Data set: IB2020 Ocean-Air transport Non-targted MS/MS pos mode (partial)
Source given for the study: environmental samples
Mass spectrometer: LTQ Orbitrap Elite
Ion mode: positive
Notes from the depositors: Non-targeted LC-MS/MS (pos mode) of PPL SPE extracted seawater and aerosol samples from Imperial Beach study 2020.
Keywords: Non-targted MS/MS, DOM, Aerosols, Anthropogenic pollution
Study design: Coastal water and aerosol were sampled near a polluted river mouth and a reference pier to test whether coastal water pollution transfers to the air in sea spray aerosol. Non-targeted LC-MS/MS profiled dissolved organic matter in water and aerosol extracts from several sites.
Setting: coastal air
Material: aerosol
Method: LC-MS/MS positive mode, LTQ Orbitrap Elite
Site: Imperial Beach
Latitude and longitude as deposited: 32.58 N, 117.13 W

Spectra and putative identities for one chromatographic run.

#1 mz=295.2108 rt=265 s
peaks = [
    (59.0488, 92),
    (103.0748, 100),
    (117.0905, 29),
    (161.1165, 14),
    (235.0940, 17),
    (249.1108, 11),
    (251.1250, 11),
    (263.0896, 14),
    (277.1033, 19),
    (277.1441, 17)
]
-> Likely formula C14H30O6 ([M+H]+, ion C14H31O6+). Class: Organooxygen compounds.
Peak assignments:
- m/z 59.0488 C3H7O+
- m/z 103.0748 C5H11O2+
- m/z 117.0905 C6H13O2+
- m/z 161.1165 C8H17O3+

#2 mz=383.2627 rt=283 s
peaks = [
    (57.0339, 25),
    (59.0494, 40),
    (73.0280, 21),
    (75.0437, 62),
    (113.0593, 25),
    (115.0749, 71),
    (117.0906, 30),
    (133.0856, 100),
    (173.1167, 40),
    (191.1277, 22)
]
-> Likely formula C18H38O8 ([M+H]+, ion C18H39O8+). Class: Organooxygen compounds.
Peak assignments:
- m/z 57.0339 C3H5O+
- m/z 59.0494 C3H7O+
- m/z 73.0280 C3H5O2+
- m/z 75.0437 C3H7O2+
- m/z 113.0593 C6H9O2+
- m/z 115.0749 C6H11O2+
- m/z 117.0906 C6H13O2+
- m/z 133.0856 C6H13O3+
- m/z 173.1167 C9H17O3+
- m/z 191.1277 C9H19O4+

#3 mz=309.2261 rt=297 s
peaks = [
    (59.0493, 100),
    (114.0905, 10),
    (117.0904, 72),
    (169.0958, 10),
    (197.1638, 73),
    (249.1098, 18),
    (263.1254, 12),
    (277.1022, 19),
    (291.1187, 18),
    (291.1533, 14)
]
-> Likely formula C15H32O6 ([M+H]+, ion C15H33O6+). Class: Organooxygen compounds.
Peak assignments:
- m/z 59.0493 C3H7O+
- m/z 117.0904 C6H13O2+
Ranked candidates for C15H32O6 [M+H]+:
- 30% PPG (5), CC(O)COC(C)COC(C)COC(C)COC(C)CO
- 21% CC(O)COC(C)COCC(C)OCC(C)OCC(C)O
- 49% other

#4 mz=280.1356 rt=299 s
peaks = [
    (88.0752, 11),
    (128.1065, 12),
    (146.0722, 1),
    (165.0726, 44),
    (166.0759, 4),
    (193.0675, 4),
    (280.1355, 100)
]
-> C15H21NO2S, seen as [M+H]+; assigned to 2-Methyl-4'-(methylthio)-2-morpholinopropiophenone, CSc1ccc(C(=O)C(C)(C)N2CCOCC2)cc1. Class: Benzene and substituted derivatives.
Peak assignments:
- m/z 88.0752 C4H10NO+
- m/z 128.1065 C7H14NO+
- m/z 165.0726 C10H13S+
- m/z 193.0675 C11H13OS+ loss of C4H9NO
- m/z 280.1355 C15H22NO2S+ precursor
Ranked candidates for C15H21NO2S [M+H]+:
- 100% 2-Methyl-4'-(methylthio)-2-morpholinopropiophenone, CSc1ccc(C(=O)C(C)(C)N2CCOCC2)cc1
- 0% other

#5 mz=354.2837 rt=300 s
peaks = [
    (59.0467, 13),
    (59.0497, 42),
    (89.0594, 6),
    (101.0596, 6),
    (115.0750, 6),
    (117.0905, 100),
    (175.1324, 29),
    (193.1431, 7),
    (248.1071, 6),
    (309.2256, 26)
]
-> Likely formula C17H36O6 ([M+NH4]+, ion C17H40NO6+). Class: Organooxygen compounds.
Peak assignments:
- m/z 59.0497 C3H7O+
- m/z 89.0594 C4H9O2+
- m/z 101.0596 C5H9O2+
- m/z 115.0750 C6H11O2+
- m/z 117.0905 C6H13O2+
- m/z 175.1324 C9H19O3+
- m/z 193.1431 C9H21O4+
- m/z 309.2256 C15H33O6+ loss of C2H7N
Ranked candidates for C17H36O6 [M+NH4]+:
- 19% CCOCC(C)OCC(C)OCC(C)OCC(C)OCC(C)O
- 14% CCOC(C)COC(C)COC(C)COC(C)COC(C)CO
- 67% other

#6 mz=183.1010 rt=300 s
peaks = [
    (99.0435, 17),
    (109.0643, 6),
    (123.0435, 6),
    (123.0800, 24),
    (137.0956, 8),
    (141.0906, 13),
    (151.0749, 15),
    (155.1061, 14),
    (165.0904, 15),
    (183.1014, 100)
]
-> Composition C10H15O3+; not identified further.
Peak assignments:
- m/z 99.0435 C5H7O2+ loss of C5H8O
- m/z 109.0643 C7H9O+ loss of C3H6O2
- m/z 123.0435 C7H7O2+ loss of C3H8O
- m/z 123.0800 C8H11O+ loss of C2H4O2
- m/z 137.0956 C9H13O+ loss of CH2O2
- m/z 141.0906 C8H13O2+ loss of C2H2O
- m/z 151.0749 C9H11O2+ loss of CH4O
- m/z 155.1061 C9H15O2+ loss of CO
- m/z 165.0904 C10H13O2+ loss of H2O
- m/z 183.1014 C10H15O3+ precursor

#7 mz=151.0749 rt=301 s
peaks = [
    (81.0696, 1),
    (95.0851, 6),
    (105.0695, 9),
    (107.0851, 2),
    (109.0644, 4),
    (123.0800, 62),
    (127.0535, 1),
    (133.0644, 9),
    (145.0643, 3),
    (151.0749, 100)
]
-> Composition C9H11O2+; not identified further.
Peak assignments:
- m/z 95.0851 C7H11+ loss of C2O2
- m/z 105.0695 C8H9+ loss of CH2O2
- m/z 109.0644 C7H9O+ loss of C2H2O
- m/z 123.0800 C8H11O+ loss of CO
- m/z 133.0644 C9H9O+ loss of H2O
- m/z 151.0749 C9H11O2+ precursor

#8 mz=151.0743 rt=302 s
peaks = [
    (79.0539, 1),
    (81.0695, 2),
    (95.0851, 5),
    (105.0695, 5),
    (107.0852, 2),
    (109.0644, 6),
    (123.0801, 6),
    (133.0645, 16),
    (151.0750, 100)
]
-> Composition C9H11O2+; not identified further.
Peak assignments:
- m/z 79.0539 C6H7+ loss of C3H4O2
- m/z 81.0695 C6H9+ loss of C3H2O2
- m/z 95.0851 C7H11+ loss of C2O2
- m/z 105.0695 C8H9+ loss of CH2O2
- m/z 107.0852 C8H11+ loss of CO2
- m/z 109.0644 C7H9O+ loss of C2H2O
- m/z 123.0801 C8H11O+ loss of CO
- m/z 133.0645 C9H9O+ loss of H2O
- m/z 151.0750 C9H11O2+ precursor

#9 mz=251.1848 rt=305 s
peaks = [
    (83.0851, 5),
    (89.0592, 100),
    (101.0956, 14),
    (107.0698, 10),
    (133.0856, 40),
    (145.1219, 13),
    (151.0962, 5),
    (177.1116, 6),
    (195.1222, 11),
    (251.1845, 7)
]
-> [M+H]+ of Tetraethyleneglycol monobutyl ether (C12H26O5); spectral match. C(O)COCCOCCOCCOCCCC No standard was run, so an isomer is possible.
Peak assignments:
- m/z 83.0851 C6H11+
- m/z 89.0592 C4H9O2+
- m/z 101.0956 C6H13O+
- m/z 107.0698 C4H11O3+
- m/z 133.0856 C6H13O3+
- m/z 145.1219 C8H17O2+
- m/z 151.0962 C6H15O4+
- m/z 177.1116 C8H17O4+ loss of C4H10O
- m/z 195.1222 C8H19O5+ loss of C4H8
- m/z 251.1845 C12H27O5+ precursor

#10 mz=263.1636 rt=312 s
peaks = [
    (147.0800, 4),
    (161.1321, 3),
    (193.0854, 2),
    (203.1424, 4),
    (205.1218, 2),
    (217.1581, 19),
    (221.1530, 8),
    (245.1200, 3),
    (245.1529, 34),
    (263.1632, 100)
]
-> Composition C16H23O3+; not identified further.
Peak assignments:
- m/z 147.0800 C10H11O+
- m/z 161.1321 C12H17+
- m/z 193.0854 C11H13O3+ loss of C5H10
- m/z 203.1424 C14H19O+ loss of C2H4O2
- m/z 205.1218 C13H17O2+ loss of C3H6O
- m/z 217.1581 C15H21O+ loss of CH2O2
- m/z 221.1530 C14H21O2+ loss of C2H2O
- m/z 245.1529 C16H21O2+ loss of H2O
- m/z 263.1632 C16H23O3+ precursor

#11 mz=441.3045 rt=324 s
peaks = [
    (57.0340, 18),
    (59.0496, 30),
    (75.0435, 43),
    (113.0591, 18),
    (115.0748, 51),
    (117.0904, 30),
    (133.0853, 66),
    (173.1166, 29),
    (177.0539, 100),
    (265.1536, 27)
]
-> Likely formula C21H44O9 ([M+H]+, ion C21H45O9+).
Peak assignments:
- m/z 57.0340 C3H5O+
- m/z 59.0496 C3H7O+
- m/z 75.0435 C3H7O2+
- m/z 113.0591 C6H9O2+
- m/z 115.0748 C6H11O2+
- m/z 117.0904 C6H13O2+
- m/z 133.0853 C6H13O3+
- m/z 173.1166 C9H17O3+
- m/z 177.0539 C10H9O3+
Ranked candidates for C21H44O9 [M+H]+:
- 11% CC(O)COC(C)COCC(COCC(C)OCC(C)O)OCC(C)OCC(C)O
- 4% CC(CO)OCC(C)OCC(C)OCC(C)OCC(C)OCC(C)OCC(O)CO
- 85% other

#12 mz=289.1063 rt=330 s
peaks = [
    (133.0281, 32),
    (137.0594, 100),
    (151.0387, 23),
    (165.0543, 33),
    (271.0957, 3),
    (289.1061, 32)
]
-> Likely formula C16H16O5 ([M+H]+, ion C16H17O5+). Class: Stilbenes.
Peak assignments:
- m/z 133.0281 C8H5O2+
- m/z 137.0594 C8H9O2+
- m/z 151.0387 C8H7O3+
- m/z 165.0543 C9H9O3+
- m/z 289.1061 C16H17O5+ precursor
Ranked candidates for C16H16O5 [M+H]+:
- 23% 1,2-bis(4-hydroxy-3-methoxyphenyl)ethanone, COc1cc(CC(=O)c2ccc(O)c(OC)c2)ccc1O
- 3% COc1ccc(C(=O)Cc2ccc(O)c(OC)c2)c(O)c1
- 74% other

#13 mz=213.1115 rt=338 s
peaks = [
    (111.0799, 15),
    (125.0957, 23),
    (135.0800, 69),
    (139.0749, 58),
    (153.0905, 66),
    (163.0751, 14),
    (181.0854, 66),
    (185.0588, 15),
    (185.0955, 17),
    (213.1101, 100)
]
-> Likely formula C11H16O4 ([M+H]+, ion C11H17O4+).
Peak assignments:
- m/z 111.0799 C7H11O+
- m/z 125.0957 C8H13O+ loss of C3H4O3
- m/z 135.0800 C9H11O+ loss of C2H6O3
- m/z 139.0749 C8H11O2+ loss of C3H6O2
- m/z 153.0905 C9H13O2+ loss of C2H4O2
- m/z 163.0751 C10H11O2+ loss of CH6O2
- m/z 181.0854 C10H13O3+ loss of CH4O
- m/z 213.1101 C11H17O4+ precursor

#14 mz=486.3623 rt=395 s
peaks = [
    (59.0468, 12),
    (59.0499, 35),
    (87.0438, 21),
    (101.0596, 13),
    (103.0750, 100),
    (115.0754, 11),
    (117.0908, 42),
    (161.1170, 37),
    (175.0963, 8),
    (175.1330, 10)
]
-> Likely formula C23H48O9 ([M+NH4]+, ion C23H52NO9+). Class: Organooxygen compounds.
Peak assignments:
- m/z 59.0499 C3H7O+
- m/z 87.0438 C4H7O2+
- m/z 101.0596 C5H9O2+
- m/z 103.0750 C5H11O2+
- m/z 115.0754 C6H11O2+
- m/z 117.0908 C6H13O2+
- m/z 161.1170 C8H17O3+
- m/z 175.0963 C8H15O4+
- m/z 175.1330 C9H19O3+

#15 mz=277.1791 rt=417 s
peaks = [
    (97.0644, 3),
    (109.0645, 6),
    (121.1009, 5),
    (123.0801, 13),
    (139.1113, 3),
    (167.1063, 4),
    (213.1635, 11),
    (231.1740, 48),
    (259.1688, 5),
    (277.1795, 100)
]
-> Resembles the [M+H]+ spectrum of Steviol (C=C1CC23CCC4C(C)(C(=O)O)CCCC4(C)C2CCC1(O)C3, m/z 319.2268); the precursor differs by -C3H6. Ion C17H25O3+, neutral C17H24O3. The scaffold is a hypothesis.
Peak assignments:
- m/z 97.0644 C6H9O+
- m/z 121.1009 C9H13+
- m/z 123.0801 C8H11O+
- m/z 139.1113 C9H15O+
- m/z 213.1635 C16H21+ loss of CH2O2 + H2O
- m/z 231.1740 C16H23O+ loss of CH2O2
- m/z 259.1688 C17H23O2+ loss of H2O
- m/z 277.1795 C17H25O3+ precursor

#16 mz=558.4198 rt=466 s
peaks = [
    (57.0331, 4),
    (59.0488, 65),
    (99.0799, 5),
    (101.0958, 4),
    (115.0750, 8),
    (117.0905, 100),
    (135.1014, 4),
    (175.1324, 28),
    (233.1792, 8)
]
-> C27H56O10, seen as [M+NH4]+; assigned to PPG (9), CC(O)COC(C)COC(C)COC(C)COC(C)COC(C)COC(C)COC(C)COC(C)CO. Class: Organooxygen compounds.
Peak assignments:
- m/z 57.0331 C3H5O+
- m/z 59.0488 C3H7O+
- m/z 99.0799 C6H11O+
- m/z 101.0958 C6H13O+
- m/z 115.0750 C6H11O2+
- m/z 117.0905 C6H13O2+
- m/z 135.1014 C6H15O3+
- m/z 175.1324 C9H19O3+
Ranked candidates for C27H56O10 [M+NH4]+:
- 95% PPG (9), CC(O)COC(C)COC(C)COC(C)COC(C)COC(C)COC(C)COC(C)COC(C)CO
- 5% other

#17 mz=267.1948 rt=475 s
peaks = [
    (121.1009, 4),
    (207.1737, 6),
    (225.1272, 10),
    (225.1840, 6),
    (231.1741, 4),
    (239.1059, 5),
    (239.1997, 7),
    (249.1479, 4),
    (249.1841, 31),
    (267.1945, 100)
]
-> Composition C16H27O3+; not identified further.
Peak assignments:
- m/z 121.1009 C9H13+
- m/z 207.1737 C14H23O+ loss of C2H4O2
- m/z 225.1840 C14H25O2+ loss of C2H2O
- m/z 231.1741 C16H23O+ loss of 2 H2O
- m/z 239.1997 C15H27O2+ loss of CO
- m/z 249.1841 C16H25O2+ loss of H2O
- m/z 267.1945 C16H27O3+ precursor

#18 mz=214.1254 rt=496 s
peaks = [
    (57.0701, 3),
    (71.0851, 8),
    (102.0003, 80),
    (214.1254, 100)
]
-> C11H19NOS, seen as [M+H]+; assigned to Octhilinone, CCCCCCCCn1sccc1=O.
Peak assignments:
- m/z 71.0851 C5H11+
- m/z 102.0003 C3H4NOS+
- m/z 214.1254 C11H20NOS+ precursor
Ranked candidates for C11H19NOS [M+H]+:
- 97% Octhilinone, CCCCCCCCn1sccc1=O
- 3% other

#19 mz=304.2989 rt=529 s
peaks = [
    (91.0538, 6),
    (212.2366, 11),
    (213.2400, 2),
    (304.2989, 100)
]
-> Benzododecinium, CCCCCCCCCCCC[N+](C)(C)Cc1ccccc1 or a close isomer (C21H38N, [M]+). Class: Benzene and substituted derivatives.
Peak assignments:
- m/z 91.0538 C7H7+
- m/z 212.2366 C14H30N+ loss of C7H8
- m/z 304.2989 C21H38N+ precursor
Ranked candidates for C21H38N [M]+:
- 97% Benzododecinium, CCCCCCCCCCCC[N+](C)(C)Cc1ccccc1
- 3% other

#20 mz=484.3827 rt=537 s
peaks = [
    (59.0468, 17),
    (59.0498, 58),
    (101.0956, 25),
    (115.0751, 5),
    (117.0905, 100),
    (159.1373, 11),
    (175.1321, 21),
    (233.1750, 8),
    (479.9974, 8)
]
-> Likely formula C24H50O8 ([M+NH4]+, ion C24H54NO8+). Class: Organooxygen compounds.
Peak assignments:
- m/z 59.0498 C3H7O+
- m/z 101.0956 C6H13O+
- m/z 115.0751 C6H11O2+
- m/z 117.0905 C6H13O2+
- m/z 159.1373 C9H19O2+
- m/z 175.1321 C9H19O3+
Ranked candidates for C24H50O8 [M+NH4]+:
- 27% CCCOC(C)COC(C)COC(C)COC(C)COC(C)COC(C)COC(C)CO
- 13% CC(O)COC(C)COC(C)COC(C)COC(C)COC(C)COC(C)COC(C)C (in silico)
- 60% other

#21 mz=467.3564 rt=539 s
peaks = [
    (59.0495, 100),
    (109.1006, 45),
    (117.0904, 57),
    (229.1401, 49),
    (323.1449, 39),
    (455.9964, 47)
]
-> Composition C24H51O8+; not identified further. Another ion of the same compound would help confirm this.
Peak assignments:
- m/z 59.0495 C3H7O+
- m/z 109.1006 C8H13+
- m/z 117.0904 C6H13O2+

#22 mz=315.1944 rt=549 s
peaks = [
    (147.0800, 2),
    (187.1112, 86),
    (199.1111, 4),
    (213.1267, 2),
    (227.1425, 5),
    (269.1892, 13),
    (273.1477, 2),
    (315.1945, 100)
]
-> Putatively 1,4a-dimethyl-9-oxo-7-propan-2-yl-3,4,10,10a-tetrahydro-2H-phenanthrene-1-carboxylic acid (C20H26O3, [M+H]+): CC(C)c1ccc2c(c1)C(=O)CC1C(C)(C(=O)O)CCCC21C Stereochemistry is not determined. Compound class: Lipids and lipid-like molecules > Prenol lipids.
Peak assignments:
- m/z 147.0800 C10H11O+
- m/z 187.1112 C13H15O+
- m/z 199.1111 C14H15O+
- m/z 213.1267 C15H17O+
- m/z 227.1425 C16H19O+ loss of C4H8O2
- m/z 269.1892 C19H25O+ loss of CH2O2
- m/z 273.1477 C17H21O3+ loss of C3H6
- m/z 315.1945 C20H27O3+ precursor

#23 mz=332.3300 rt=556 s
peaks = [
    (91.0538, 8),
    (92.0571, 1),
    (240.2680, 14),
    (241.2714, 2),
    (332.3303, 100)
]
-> Benzyl-dimethyl-tetradecylammonium, CCCCCCCCCCCCCC[N+](C)(C)Cc1ccccc1 or a close isomer (C23H42N, [M]+). Class: Benzene and substituted derivatives.
Peak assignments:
- m/z 91.0538 C7H7+
- m/z 240.2680 C16H34N+ loss of C7H8
- m/z 332.3303 C23H42N+ precursor
Ranked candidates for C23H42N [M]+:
- 97% Benzyl-dimethyl-tetradecylammonium, CCCCCCCCCCCCCC[N+](C)(C)Cc1ccccc1
- 3% other

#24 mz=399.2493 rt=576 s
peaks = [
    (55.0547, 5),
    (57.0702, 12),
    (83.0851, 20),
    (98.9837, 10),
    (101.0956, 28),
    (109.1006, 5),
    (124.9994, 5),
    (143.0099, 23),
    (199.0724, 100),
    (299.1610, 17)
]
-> Tentative: Tri(butoxyethyl)phosphate (C18H39O7P, [M+H]+), CCCCOCCOP(=O)(OCCOCCCC)OCCOCCCC, or a close isomer. Belongs to Organic acids and derivatives / Organic phosphoric acids and derivatives.
Peak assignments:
- m/z 57.0702 C4H9+
- m/z 83.0851 C6H11+
- m/z 98.9837 H4O4P+
- m/z 101.0956 C6H13O+
- m/z 124.9994 C2H6O4P+
- m/z 143.0099 C2H8O5P+
- m/z 199.0724 C6H16O5P+
- m/z 299.1610 C12H28O6P+

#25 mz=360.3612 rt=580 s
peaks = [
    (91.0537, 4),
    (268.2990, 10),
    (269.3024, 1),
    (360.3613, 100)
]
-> Cetalkonium, CCCCCCCCCCCCCCCC[N+](C)(C)Cc1ccccc1 or a close isomer (C25H46N, [M]+). Class: Benzene and substituted derivatives.
Peak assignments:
- m/z 91.0537 C7H7+
- m/z 268.2990 C18H38N+ loss of C7H8
- m/z 360.3613 C25H46N+ precursor
Ranked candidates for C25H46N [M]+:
- 97% Cetalkonium, CCCCCCCCCCCCCCCC[N+](C)(C)Cc1ccccc1
- 3% other

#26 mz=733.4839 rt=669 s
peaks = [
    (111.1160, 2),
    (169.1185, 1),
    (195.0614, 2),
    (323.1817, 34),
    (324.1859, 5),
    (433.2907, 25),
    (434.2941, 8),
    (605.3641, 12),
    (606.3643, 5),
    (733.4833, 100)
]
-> Likely formula C40H70O10 ([M+Na]+, ion C40H70NaO10+).
Peak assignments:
- m/z 111.1160 C8H15+
- m/z 195.0614 C8H12NaO4+
- m/z 323.1817 C16H28NaO5+
- m/z 433.2907 C24H42NaO5+
- m/z 605.3641 C32H54NaO9+
- m/z 733.4833 C40H70NaO10+ precursor

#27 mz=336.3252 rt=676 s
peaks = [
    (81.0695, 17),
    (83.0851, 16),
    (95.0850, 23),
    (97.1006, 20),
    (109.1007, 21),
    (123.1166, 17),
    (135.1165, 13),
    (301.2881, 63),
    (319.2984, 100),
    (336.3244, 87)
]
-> Composition C22H42NO+; not identified further.
Peak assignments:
- m/z 81.0695 C6H9+
- m/z 83.0851 C6H11+
- m/z 95.0850 C7H11+
- m/z 97.1006 C7H13+
- m/z 109.1007 C8H13+
- m/z 123.1166 C9H15+
- m/z 135.1165 C10H15+
- m/z 301.2881 C22H37+ loss of H2O + NH3
- m/z 319.2984 C22H39O+ loss of NH3
- m/z 336.3244 C22H42NO+ precursor

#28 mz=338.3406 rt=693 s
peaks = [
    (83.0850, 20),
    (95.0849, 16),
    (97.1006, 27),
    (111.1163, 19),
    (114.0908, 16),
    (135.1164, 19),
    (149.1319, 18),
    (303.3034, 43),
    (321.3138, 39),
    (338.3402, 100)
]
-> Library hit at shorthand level: FA 22:1 amide | C22H43NO | [M+H]+. The chain is known only by its carbons and double bonds. Belongs to fatty acid amide.
Peak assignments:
- m/z 83.0850 C6H11+
- m/z 95.0849 C7H11+
- m/z 97.1006 C7H13+
- m/z 111.1163 C8H15+
- m/z 114.0908 C6H12NO+
- m/z 135.1164 C10H15+
- m/z 149.1319 C11H17+
- m/z 303.3034 C22H39+ loss of H2O + NH3
- m/z 321.3138 C22H41O+ loss of NH3
- m/z 338.3402 C22H44NO+ precursor

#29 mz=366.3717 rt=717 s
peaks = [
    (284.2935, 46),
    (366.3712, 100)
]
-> Composition C24H48NO+; not identified further.
Peak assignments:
- m/z 284.2935 C18H38NO+ loss of C6H10
- m/z 366.3712 C24H48NO+ precursor
Ranked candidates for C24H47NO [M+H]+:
- 14% N-cyclohexyloctadecanamide, CCCCCCCCCCCCCCCCCC(=O)NC1CCCCC1
- 4% N-(3-ethylcyclobutyl)octadecanamide, CCCCCCCCCCCCCCCCCC(=O)NC1CC(CC)C1
- 82% other

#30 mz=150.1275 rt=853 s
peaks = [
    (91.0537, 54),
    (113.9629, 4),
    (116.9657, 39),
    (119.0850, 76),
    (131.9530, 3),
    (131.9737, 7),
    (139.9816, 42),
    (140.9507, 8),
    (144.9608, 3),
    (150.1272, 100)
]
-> Composition C10H16N+; not identified further. Class: Benzene and substituted derivatives.
Peak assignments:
- m/z 91.0537 C7H7+ loss of C3H9N
- m/z 119.0850 C9H11+ loss of CH5N
- m/z 150.1272 C10H16N+ precursor

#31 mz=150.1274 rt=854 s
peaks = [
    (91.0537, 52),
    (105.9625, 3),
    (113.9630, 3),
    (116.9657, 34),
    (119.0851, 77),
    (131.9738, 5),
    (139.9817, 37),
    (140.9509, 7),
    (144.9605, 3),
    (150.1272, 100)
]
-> Composition C10H16N+; not identified further. Class: Benzene and substituted derivatives.
Peak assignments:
- m/z 91.0537 C7H7+ loss of C3H9N
- m/z 119.0851 C9H11+ loss of CH5N
- m/z 150.1272 C10H16N+ precursor

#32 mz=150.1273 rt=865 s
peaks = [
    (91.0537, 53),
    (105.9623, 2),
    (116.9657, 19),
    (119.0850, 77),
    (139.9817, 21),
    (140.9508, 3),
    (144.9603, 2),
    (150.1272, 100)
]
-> Composition C10H16N+; not identified further. Class: Benzene and substituted derivatives.
Peak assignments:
- m/z 91.0537 C7H7+ loss of C3H9N
- m/z 119.0850 C9H11+ loss of CH5N
- m/z 150.1272 C10H16N+ precursor

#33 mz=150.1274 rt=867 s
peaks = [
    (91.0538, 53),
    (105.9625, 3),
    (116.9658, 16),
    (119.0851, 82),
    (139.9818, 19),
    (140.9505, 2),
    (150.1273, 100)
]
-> Composition C10H16N+; not identified further. Class: Benzene and substituted derivatives.
Peak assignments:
- m/z 91.0538 C7H7+ loss of C3H9N
- m/z 119.0851 C9H11+ loss of CH5N
- m/z 150.1273 C10H16N+ precursor

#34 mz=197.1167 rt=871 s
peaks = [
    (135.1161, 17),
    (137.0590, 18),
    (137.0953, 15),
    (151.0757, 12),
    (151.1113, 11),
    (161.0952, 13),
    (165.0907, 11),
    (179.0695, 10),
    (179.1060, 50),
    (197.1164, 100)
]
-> Composition C11H17O3+; not identified further.
Peak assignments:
- m/z 135.1161 C10H15+ loss of CH2O3
- m/z 137.0590 C8H9O2+ loss of C3H8O
- m/z 137.0953 C9H13O+ loss of C2H4O2
- m/z 151.0757 C9H11O2+ loss of C2H6O
- m/z 151.1113 C10H15O+ loss of CH2O2
- m/z 161.0952 C11H13O+ loss of 2 H2O
- m/z 165.0907 C10H13O2+ loss of CH4O
- m/z 179.1060 C11H15O2+ loss of H2O
- m/z 197.1164 C11H17O3+ precursor

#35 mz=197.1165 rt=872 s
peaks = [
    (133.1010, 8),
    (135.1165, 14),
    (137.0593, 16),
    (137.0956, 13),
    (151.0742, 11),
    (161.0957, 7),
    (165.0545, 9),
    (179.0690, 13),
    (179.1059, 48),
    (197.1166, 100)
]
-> Composition C11H17O3+; not identified further. Class: Benzofurans.
Peak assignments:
- m/z 133.1010 C10H13+ loss of CH2O2 + H2O
- m/z 135.1165 C10H15+ loss of CH2O3
- m/z 137.0593 C8H9O2+ loss of C3H8O
- m/z 137.0956 C9H13O+ loss of C2H4O2
- m/z 151.0742 C9H11O2+ loss of C2H6O
- m/z 161.0957 C11H13O+ loss of 2 H2O
- m/z 179.1059 C11H15O2+ loss of H2O
- m/z 197.1166 C11H17O3+ precursor

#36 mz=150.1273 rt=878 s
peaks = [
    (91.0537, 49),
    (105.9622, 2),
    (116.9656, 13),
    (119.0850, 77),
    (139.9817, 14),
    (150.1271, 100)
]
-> Composition C10H16N+; not identified further. Class: Benzene and substituted derivatives.
Peak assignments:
- m/z 91.0537 C7H7+ loss of C3H9N
- m/z 119.0850 C9H11+ loss of CH5N
- m/z 150.1271 C10H16N+ precursor

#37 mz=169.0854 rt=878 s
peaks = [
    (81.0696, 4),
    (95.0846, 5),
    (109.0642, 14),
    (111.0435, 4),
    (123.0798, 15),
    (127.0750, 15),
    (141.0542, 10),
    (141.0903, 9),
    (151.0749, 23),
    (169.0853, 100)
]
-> Likely formula C9H12O3 ([M+H]+, ion C9H13O3+).
Peak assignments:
- m/z 81.0696 C6H9+ loss of C3H4O3
- m/z 95.0846 C7H11+ loss of C2H2O3
- m/z 109.0642 C7H9O+ loss of C2H4O2
- m/z 111.0435 C6H7O2+ loss of C3H6O
- m/z 123.0798 C8H11O+ loss of CH2O2
- m/z 127.0750 C7H11O2+ loss of C2H2O
- m/z 141.0542 C7H9O3+ loss of C2H4
- m/z 141.0903 C8H13O2+ loss of CO
- m/z 151.0749 C9H11O2+ loss of H2O
- m/z 169.0853 C9H13O3+ precursor
Ranked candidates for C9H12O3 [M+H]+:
- 11% 3-methyl-2-(3-oxobutyl)-2H-furan-5-one, CC(=O)CCC1OC(=O)C=C1C
- 4% 3,5-dimethyl-5-(2-oxopropyl)furan-2-one, CC(=O)CC1(C)C=C(C)C(=O)O1
- 3% 8-oxaspiro[4.5]decane-7,9-dione, O=C1CC2(CCCC2)CC(=O)O1
- 82% other

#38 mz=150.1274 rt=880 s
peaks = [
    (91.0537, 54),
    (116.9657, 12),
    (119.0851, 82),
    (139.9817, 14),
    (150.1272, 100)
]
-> Composition C10H16N+; not identified further. Class: Benzene and substituted derivatives.
Peak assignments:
- m/z 91.0537 C7H7+ loss of C3H9N
- m/z 119.0851 C9H11+ loss of CH5N
- m/z 150.1272 C10H16N+ precursor
